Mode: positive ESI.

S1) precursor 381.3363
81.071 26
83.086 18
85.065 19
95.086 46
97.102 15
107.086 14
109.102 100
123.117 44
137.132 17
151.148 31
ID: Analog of FA 18:2;O; mass difference +84.0939, +C6H12. Ion C24H45O3+, neutral C24H44O3. Treat the relationship as a lead only. tR 696 s.
Annotated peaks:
  81.071 C6H9+
  83.086 C6H11+
  85.065 C5H9O+
  95.086 C7H11+
  97.102 C7H13+
  107.086 C8H11+
  109.102 C8H13+
  123.117 C9H15+
  137.132 C10H17+
  151.148 C11H19+

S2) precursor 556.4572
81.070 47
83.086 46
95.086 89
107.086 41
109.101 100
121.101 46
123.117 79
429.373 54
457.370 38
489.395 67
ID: Ion C32H62NO6+, likely [M+NH4]+ of C32H58O6; structure open. Estimated probability 0.95. tR 695 s.
Annotated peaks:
  81.070 C6H9+
  83.086 C6H11+
  95.086 C7H11+
  107.086 C8H11+
  109.101 C8H13+
  123.117 C9H15+
  429.373 C29H49O2+
  489.395 C31H53O4+

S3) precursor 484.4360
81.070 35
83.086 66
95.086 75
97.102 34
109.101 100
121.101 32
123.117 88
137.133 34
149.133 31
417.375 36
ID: Ion formula C29H58NO4+; adduct and structure open. Estimated probability 0.96. tR 692 s.
Annotated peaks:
  81.070 C6H9+
  83.086 C6H11+
  95.086 C7H11+
  97.102 C7H13+
  109.101 C8H13+
  123.117 C9H15+
  137.133 C10H17+
  149.133 C11H17+

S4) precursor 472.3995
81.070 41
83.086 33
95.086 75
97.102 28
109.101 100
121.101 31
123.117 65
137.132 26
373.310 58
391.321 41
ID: Ion C27H54NO5+, likely [M+NH4]+ of C27H50O5; structure open. Estimated probability 0.98. tR 692 s.
Annotated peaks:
  81.070 C6H9+
  83.086 C6H11+
  95.086 C7H11+
  97.102 C7H13+
  109.101 C8H13+
  123.117 C9H15+
  137.132 C10H17+
  373.310 C25H41O2+
  391.321 C25H43O3+

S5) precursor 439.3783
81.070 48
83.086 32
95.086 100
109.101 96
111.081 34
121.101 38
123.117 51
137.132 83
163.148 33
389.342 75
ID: Ion formula probably C27H51O4+. Estimated probability 0.72. tR 695 s.
Annotated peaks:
  81.070 C6H9+
  83.086 C6H11+
  95.086 C7H11+
  109.101 C8H13+
  111.081 C7H11O+
  123.117 C9H15+
  137.132 C10H17+
  163.148 C12H19+
  389.342 C26H45O2+

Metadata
Source given for the study: environmental samples
Instrument: Q Exactive
Extract: solid-phase extraction, PPL cartridge
Material: seawater dissolved organic matter
Setting: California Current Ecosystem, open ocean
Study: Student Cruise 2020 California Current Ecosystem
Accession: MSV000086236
